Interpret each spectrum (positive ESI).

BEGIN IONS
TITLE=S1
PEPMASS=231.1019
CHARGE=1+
131.0492 220 C9H7O+
189.0547 999 C11H9O3+
203.0705 68 C12H11O3+
231.1012 327 C14H15O3+ (precursor)
END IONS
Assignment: Ion formula C14H15O3+; adduct and structure open. Class: Coumarins and derivatives. Observed at 3.7 min.

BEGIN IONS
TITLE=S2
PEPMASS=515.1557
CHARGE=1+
69.0338 67 C4H5O+
72.9761 45
85.0286 396 C4H5O2+
97.0283 74 C5H5O2+
127.0395 53 C6H7O3+
208.0559 43
253.1651 46
283.0604 327 C16H11O5+
325.1084 74
335.0916 426 C20H15O5+
353.1021 999 C20H17O6+
373.8377 44
END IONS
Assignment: Ion formula C26H27O11+; adduct and structure open. Observed at 3.9 min.

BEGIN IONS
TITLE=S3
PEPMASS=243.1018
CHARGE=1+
57.0703 53 C4H9+
69.0702 78 C5H9+
131.0491 261 C9H7O+
145.0646 43 C10H9O+
159.0441 288 C10H7O2+
173.0598 287 C11H9O2+
175.0390 260 C10H7O3+
187.0388 338 C11H7O3+
187.0751 52 C12H11O2+
189.0545 999 C11H9O3+
201.0546 304 C12H9O3+
203.0702 59 C12H11O3+
243.1015 466 C15H15O3+ (precursor)
END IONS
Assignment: Ion formula C15H15O3+; adduct and structure open. Observed at 4.3 min.

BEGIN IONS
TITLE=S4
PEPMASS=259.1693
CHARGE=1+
55.0547 162 C4H7+
69.0702 139 C5H9+
83.0856 370 C6H11+
131.0853 131 C10H11+
143.0854 360 C11H11+
157.1011 146 C12H13+
159.0806 184 C11H11O+
159.1169 999 C12H15+
169.1013 431 C13H13+
171.0809 196 C12H11O+
171.1170 119 C13H15+
173.0957 146 C12H13O+
181.1010 244 C14H13+
185.0961 165 C13H13O+
187.1120 199 C13H15O+
193.1010 148 C15H13+
195.1167 138 C15H15+
199.1121 165 C14H15O+
208.1243 299 C16H16+•
223.1482 469 C17H19+
241.1581 157 C17H21O+
259.1690 205 C17H23O2+ (precursor)
END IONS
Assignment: Ion formula C17H23O2+; adduct and structure open. Observed at 5.0 min.

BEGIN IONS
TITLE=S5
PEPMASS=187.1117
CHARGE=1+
57.0340 82 C3H5O+
105.0697 48 C8H9+
129.0698 292 C10H9+
131.0855 143 C10H11+
141.0696 112 C11H9+
143.0854 100 C11H11+
144.0933 49
145.1012 543 C11H13+
154.0777 219 C12H10+•
159.1169 999 C12H15+
169.1011 552 C13H13+
172.0882 65
187.1116 909 C13H15O+ (precursor)
END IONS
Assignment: Ion formula C13H15O+; adduct and structure open. Co-elutes with S4, which gives this ion as a fragment: possibly formed in the source. Observed at 5.0 min.

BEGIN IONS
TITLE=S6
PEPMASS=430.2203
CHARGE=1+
74.9604 26
182.0789 185 C7H13NNaO3+
271.1306 346 C15H20NaO3+
430.2199 999 C22H33NNaO6+ (precursor)
END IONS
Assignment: Ion formula C22H33NNaO6+; adduct and structure open. Observed at 5.3 min.

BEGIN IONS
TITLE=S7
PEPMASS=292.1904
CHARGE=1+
60.0448 116 C2H6NO+
81.0699 109 C6H9+
95.0491 103 C6H7O+
95.0856 144 C7H11+
107.0856 76 C8H11+
109.1011 176 C8H13+
121.1012 90 C9H13+
123.0436 81 C7H7O2+
133.1011 143 C10H13+
138.0547 129 C7H8NO2+
140.0704 999 C7H10NO2+
141.0544 266 C7H9O3+
154.0861 114 C8H12NO2+
173.1319 77 C13H17+
182.0810 353 C9H12NO3+
187.1483 106 C14H19+
197.1322 185 C15H17+
200.0914 188
215.1425 96 C15H19O+
257.1526 82
274.1799 567 C17H24NO2+
292.1905 431 C17H26NO3+ (precursor)
END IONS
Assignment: Best ion formula, uncertain: C17H26NO3+. Observed at 6.2 min.
Ranked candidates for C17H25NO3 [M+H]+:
CC=CC(C)=CC(C)C(=O)CCCC1CC(=O)NC(=O)C1 (in silico): 12%
not listed: 88%

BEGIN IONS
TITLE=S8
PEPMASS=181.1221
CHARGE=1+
55.0548 999 C4H7+
57.0340 195 C3H5O+
67.0545 190 C5H7+
69.0702 268 C5H9+
71.0495 222 C4H7O+
79.0545 343 C6H7+
81.0701 548 C6H9+
83.0493 348 C5H7O+
84.9597 159
93.0699 422 C7H9+
95.0855 112 C7H11+
97.1014 288 C7H13+
105.0700 73 C8H9+
107.0855 839 C8H11+
109.1011 92 C8H13+
121.1011 148 C9H13+
125.0962 393 C8H13O+
135.1168 259 C10H15+
137.0959 167 C9H13O+
139.1119 159 C9H15O+
163.1117 152 C11H15O+
181.1221 222 C11H17O2+ (precursor)
END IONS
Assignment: Ion formula C11H17O2+; adduct and structure open. Observed at 8.5 min.

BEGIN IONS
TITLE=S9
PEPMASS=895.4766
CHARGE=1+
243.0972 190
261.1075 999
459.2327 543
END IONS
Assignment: Unknown. Observed at 8.6 min.

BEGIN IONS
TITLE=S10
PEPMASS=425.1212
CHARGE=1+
90.9766 45
227.0713 160
245.0810 225 C14H13O4+
251.0684 74 C14H12NaO3+
309.0733 999 C16H14NaO5+
425.1221 182 C21H22NaO8+ (precursor)
END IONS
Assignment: C21H22NaO8+; most likely C21H22O8 as [M+Na]+. No structure assigned. Observed at 8.8 min.
Ranked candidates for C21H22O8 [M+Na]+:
CC(=O)OC1C(OC(=O)C2(C)OC2C)c2c(ccc3ccc(=O)oc23)OC1(C)C: 45%
3'-Epoxyangeloyloxy-4'-acetoxy-3',4'-dihydroseselin, CC(=O)OC1c2c(ccc3ccc(=O)oc23)OC(C)(C)C1OC(=O)C1(C)OC1C: 4%
not listed: 51%

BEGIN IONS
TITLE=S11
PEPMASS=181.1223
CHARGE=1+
55.0548 999 C4H7+
57.0340 160 C3H5O+
67.0546 155 C5H7+
69.0702 306 C5H9+
71.0495 178 C4H7O+
79.0544 301 C6H7+
81.0701 500 C6H9+
83.0493 353 C5H7O+
84.9599 251
93.0700 424 C7H9+
95.0855 152 C7H11+
97.1012 220 C7H13+
107.0855 693 C8H11+
116.9719 126
121.1013 134 C9H13+
125.0959 292 C8H13O+
135.1168 301 C10H15+
137.0965 224 C9H13O+
139.1116 172 C9H15O+
145.1012 113 C11H13+
163.1121 210 C11H15O+
181.1224 408 C11H17O2+ (precursor)
END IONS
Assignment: Ion formula C11H17O2+; adduct and structure open. Observed at 8.8 min.

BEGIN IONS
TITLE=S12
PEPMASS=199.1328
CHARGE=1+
55.0548 350 C4H7+
57.0341 94 C3H5O+
57.0705 68 C4H9+
67.0547 195 C5H7+
69.0702 119 C5H9+
71.0495 139 C4H7O+
79.0545 305 C6H7+
81.0702 748 C6H9+
83.0492 107 C5H7O+
85.0650 219 C5H9O+
93.0700 181 C7H9+
97.1013 555 C7H13+
107.0856 757 C8H11+
121.1007 78 C9H13+
125.0022 61
125.0596 67 C7H9O2+
125.0961 999 C8H13O+
135.1167 66 C10H15+
139.1119 76 C9H15O+
163.1115 77 C11H15O+
181.1217 67 C11H17O2+
199.1324 56 C11H19O3+ (precursor)
END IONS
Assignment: Ion formula C11H19O3+; adduct and structure open. Observed at 8.8 min.

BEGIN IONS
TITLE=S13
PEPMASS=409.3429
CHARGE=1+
121.1008 52 C9H13+
128.1434 58 C8H18N+
139.1118 249 C9H15O+
156.1384 999 C9H18NO+
157.1225 73 C9H17O2+
170.1900 64 C11H24N+
198.1491 316 C11H20NO2+
212.2003 129 C13H26NO+
349.3196 43
367.3304 66
409.3429 234 C24H45N2O3+ (precursor)
END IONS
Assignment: Best ion formula, uncertain: C24H45N2O3+. Observed at 9.2 min.

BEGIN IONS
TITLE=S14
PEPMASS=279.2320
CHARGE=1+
57.0703 161 C4H9+
67.0546 654 C5H7+
69.0701 132 C5H9+
71.0858 368 C5H11+
81.0700 999 C6H9+
83.0854 123 C6H11+
85.1013 357 C6H13+
91.0541 120 C7H7+
93.0700 119 C7H9+
95.0856 806 C7H11+
99.0803 246 C6H11O+
107.0854 161 C8H11+
109.1014 350 C8H13+
113.0961 273 C7H13O+
121.1010 128 C9H13+
123.1165 224 C9H15+
133.1007 210 C10H13+
137.1322 173 C10H17+
147.1164 223 C11H15+
149.1322 128 C11H17+
165.1273 156 C11H17O+
279.2320 787 C18H31O2+ (precursor)
END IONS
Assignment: Ion formula C18H31O2+; adduct and structure open. Class: Fatty Acyls. Observed at 9.4 min.

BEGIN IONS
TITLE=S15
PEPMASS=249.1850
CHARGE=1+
69.0702 90 C5H9+
81.0700 79 C6H9+
83.0857 89 C6H11+
93.0699 125 C7H9+
95.0855 209 C7H11+
105.0699 125 C8H9+
107.0855 185 C8H11+
109.1012 244 C8H13+
119.0855 268 C9H11+
121.1011 208 C9H13+
123.1167 78 C9H15+
133.1010 377 C10H13+
135.1167 225 C10H15+
139.0755 120 C8H11O2+
147.1167 181 C11H15+
153.0910 98 C9H13O2+
179.1065 138 C11H15O2+
187.1477 79 C14H19+
189.1636 999 C14H21+
193.1222 186 C12H17O2+
231.1743 175 C16H23O+
249.1848 902 C16H25O2+ (precursor)
END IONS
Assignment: Ion formula C16H25O2+; adduct and structure open. Observed at 10.5 min.

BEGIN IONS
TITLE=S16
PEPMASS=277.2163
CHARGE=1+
67.0546 182 C5H7+
79.0543 141 C6H7+
81.0701 180 C6H9+
93.0699 340 C7H9+
95.0855 195 C7H11+
107.0854 204 C8H11+
119.0854 161 C9H11+
121.1013 239 C9H13+
133.1011 206 C10H13+
135.1162 148 C10H15+
147.1163 301 C11H15+
149.1324 182 C11H17+
161.1321 112 C12H17+
163.1482 154 C12H19+
171.1173 143
189.1271 120 C13H17O+
193.1224 100 C12H17O2+
207.1375 202 C13H19O2+
217.1948 314 C16H25+
241.1937 115
259.2046 119
277.2162 999 C18H29O2+ (precursor)
END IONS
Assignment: Ion formula C18H29O2+; adduct and structure open. Observed at 10.6 min.

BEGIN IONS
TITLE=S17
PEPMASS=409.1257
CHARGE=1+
227.0703 999 C14H11O3+
245.0809 87 C14H13O4+
249.0522 373 C14H10NaO3+
309.0733 119 C16H14NaO5+
409.1249 109 C21H22NaO7+ (precursor)
END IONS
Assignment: C21H22NaO7+; most likely C21H22O7 as [M+Na]+. No structure assigned. Class: Coumarins and derivatives. Observed at 10.9 min.
Ranked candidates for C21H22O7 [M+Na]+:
CC=C(C)C(=O)OC1C(OC(C)=O)c2c(ccc3ccc(=O)oc23)OC1(C)C: 11%
CC=C(C)C(=O)OC1c2c(ccc3ccc(=O)oc23)OC(C)(C)C1OC(C)=O: 6%
Peucenidin, CC(=O)OC1c2c(ccc3ccc(=O)oc23)OC1C(C)(C)OC(=O)C=C(C)C: 5%
Edultin, CC=C(C)C(=O)OC1c2c(ccc3ccc(=O)oc23)OC1C(C)(C)OC(C)=O: 4%
not listed: 74%

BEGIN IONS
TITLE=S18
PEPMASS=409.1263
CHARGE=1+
83.0491 69 C5H7O+
227.0704 999 C14H11O3+
245.0815 100 C14H13O4+
249.0521 448 C14H10NaO3+
309.0731 74 C16H14NaO5+
409.1256 128 C21H22NaO7+ (precursor)
END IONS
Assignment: C21H22NaO7+; most likely C21H22O7 as [M+Na]+. No structure assigned. Class: Coumarins and derivatives. Observed at 11.2 min.
Ranked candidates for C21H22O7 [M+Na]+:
CC=C(C)C(=O)OC1C(OC(C)=O)c2c(ccc3ccc(=O)oc23)OC1(C)C: 11%
CC=C(C)C(=O)OC1c2c(ccc3ccc(=O)oc23)OC(C)(C)C1OC(C)=O: 6%
Peucenidin, CC(=O)OC1c2c(ccc3ccc(=O)oc23)OC1C(C)(C)OC(=O)C=C(C)C: 5%
Edultin, CC=C(C)C(=O)OC1c2c(ccc3ccc(=O)oc23)OC1C(C)(C)OC(C)=O: 4%
not listed: 74%

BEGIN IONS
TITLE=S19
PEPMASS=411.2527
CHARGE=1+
123.0358 42
123.0439 280 C7H7O2+
149.0596 689 C9H9O2+
163.0753 999 C10H11O2+
177.0910 97 C11H13O2+
411.2536 174 C26H35O4+ (precursor)
END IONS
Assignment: C26H35O4+; most likely C26H34O4 as [M+H]+. No structure assigned. Observed at 11.4 min.
Ranked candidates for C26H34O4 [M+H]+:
Oc1cc(O)cc(CCC=CCC=CCCCCCCCc2cc(O)cc(O)c2)c1 (in silico): 17%
not listed: 83%

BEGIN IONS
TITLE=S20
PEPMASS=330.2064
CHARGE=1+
57.0703 202 C4H9+
67.0545 123
74.0967 110 C4H12N+
86.0965 168 C5H12N+
109.1013 150 C8H13+
135.0439 999 C8H7O2+
161.0598 85 C10H9O2+
208.1682 44
226.2248 42
229.1225 169 C15H17O2+
289.1539 269
298.6968 51
330.2076 250 C20H28NO3+ (precursor)
END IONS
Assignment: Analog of 4,5-Dihydropiperlonguminine (CC(C)CNC(=O)C=CCCc1ccc2c(c1)OCO2); mass difference +54.0470, +C4H6. Ion C20H28NO3+, neutral C20H27NO3. The scaffold is a hypothesis. Observed at 11.4 min.

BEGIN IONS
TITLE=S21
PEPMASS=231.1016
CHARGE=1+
130.0776 22
143.0855 82 C11H11+
145.1012 219 C11H13+
155.0850 56 C12H11+
158.0726 111 C11H10O+•
171.0802 27 C12H11O+
173.0960 491 C12H13O+
186.0674 36
200.0830 132 C13H12O2+•
201.0908 458 C13H13O2+
216.0782 215 C13H12O3+•
231.1015 999 C14H15O3+ (precursor)
END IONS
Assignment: Ion formula C14H15O3+; adduct and structure open. Observed at 11.9 min.

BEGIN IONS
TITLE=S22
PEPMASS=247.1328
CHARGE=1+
124.0869 589
173.0957 176 C12H13O+
187.1115 42 C13H15O+
201.0902 99 C13H13O2+
216.1145 999 C14H16O2+•
217.0863 86 C13H13O3+
217.1219 59 C14H17O2+
232.1093 284 C14H16O3+•
247.1329 481 C15H19O3+ (precursor)
END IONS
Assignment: Ion formula C15H19O3+; adduct and structure open. Observed at 11.9 min.

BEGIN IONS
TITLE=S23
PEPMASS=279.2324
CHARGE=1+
67.0547 662 C5H7+
69.0703 80 C5H9+
79.0546 53 C6H7+
80.9481 87
81.0701 999 C6H9+
83.0857 59 C6H11+
93.0698 95 C7H9+
95.0856 815 C7H11+
107.0859 115 C8H11+
109.1013 339 C8H13+
119.0855 58 C9H11+
121.1014 99 C9H13+
123.1167 223 C9H15+
131.0856 73 C10H11+
133.1012 55 C10H13+
135.1167 78 C10H15+
137.1327 161 C10H17+
151.1484 63 C11H19+
159.1170 64
163.1121 56 C11H15O+
173.1324 117
279.2318 266 C18H31O2+ (precursor)
END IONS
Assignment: Ion formula C18H31O2+; adduct and structure open. Class: Fatty Acyls. Observed at 12.4 min.

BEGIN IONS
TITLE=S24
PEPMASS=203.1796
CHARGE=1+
55.0547 56 C4H7+
67.0546 42 C5H7+
69.0702 82 C5H9+
81.0701 180 C6H9+
83.0855 38 C6H11+
91.0542 37 C7H7+
93.0702 73 C7H9+
95.0855 445 C7H11+
105.0700 233 C8H9+
107.0856 157 C8H11+
109.1012 354 C8H13+
119.0855 392 C9H11+
121.1012 171 C9H13+
123.1170 89 C9H15+
133.1012 416 C10H13+
135.1167 66 C10H15+
145.1010 23 C11H13+
147.1169 583 C11H15+
161.1324 317 C12H17+
175.1478 94 C13H19+
203.1795 999 C15H23+ (precursor)
END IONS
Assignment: Ion formula C15H23+; adduct and structure open. Observed at 12.5 min.

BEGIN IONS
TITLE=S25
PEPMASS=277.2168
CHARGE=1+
55.0548 168 C4H7+
67.0546 337 C5H7+
69.0703 325 C5H9+
79.0545 282 C6H7+
81.0338 253 C5H5O+
81.0701 322 C6H9+
91.0543 154 C7H7+
93.0700 503 C7H9+
95.0494 300 C6H7O+
95.0857 237 C7H11+
105.0698 164 C8H9+
107.0855 317 C8H11+
109.1013 202 C8H13+
119.0857 164 C9H11+
121.1013 170 C9H13+
133.1010 187 C10H13+
135.1168 164 C10H15+
147.1167 137 C11H15+
151.1118 310 C10H15O+
161.1326 128 C12H17+
165.1273 131 C11H17O+
277.2164 999 C18H29O2+ (precursor)
END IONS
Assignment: Ion formula C18H29O2+; adduct and structure open. Observed at 12.8 min.

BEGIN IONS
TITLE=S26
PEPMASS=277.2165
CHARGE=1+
55.0548 105 C4H7+
67.0546 197 C5H7+
69.0702 180 C5H9+
79.0544 328 C6H7+
81.0336 93 C5H5O+
81.0701 333 C6H9+
83.0855 114 C6H11+
91.0543 117 C7H7+
93.0699 648 C7H9+
95.0492 141 C6H7O+
95.0855 172 C7H11+
105.0699 156 C8H9+
107.0856 306 C8H11+
119.0855 146 C9H11+
121.1012 196 C9H13+
133.1011 119 C10H13+
135.1167 192 C10H15+
147.1171 167 C11H15+
149.1326 168 C11H17+
161.1323 195 C12H17+
163.1483 87 C12H19+
277.2162 999 C18H29O2+ (precursor)
END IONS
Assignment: Ion formula C18H29O2+; adduct and structure open. Observed at 13.1 min.

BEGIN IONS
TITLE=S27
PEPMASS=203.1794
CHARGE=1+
55.0547 54 C4H7+
57.0703 25 C4H9+
67.0546 51 C5H7+
69.0701 84 C5H9+
81.0700 132 C6H9+
83.0856 41 C6H11+
91.0541 26 C7H7+
93.0698 41 C7H9+
95.0855 403 C7H11+
97.1012 30 C7H13+
105.0699 189 C8H9+
107.0854 140 C8H11+
109.1012 320 C8H13+
119.0855 409 C9H11+
121.1011 138 C9H13+
123.1166 45 C9H15+
133.1011 529 C10H13+
135.1166 38 C10H15+
147.1167 409 C11H15+
161.1324 365 C12H17+
175.1480 130 C13H19+
203.1794 999 C15H23+ (precursor)
END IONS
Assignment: Ion formula C15H23+; adduct and structure open. Observed at 13.8 min.

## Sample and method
MS platform: Q Exactive
Preparation in this study: Natural product library plates analysed by LC-MS/MS, Q Exactive, positive ionisation mode.
Material: natural product library plate
Method: Q Exactive, positive mode
Data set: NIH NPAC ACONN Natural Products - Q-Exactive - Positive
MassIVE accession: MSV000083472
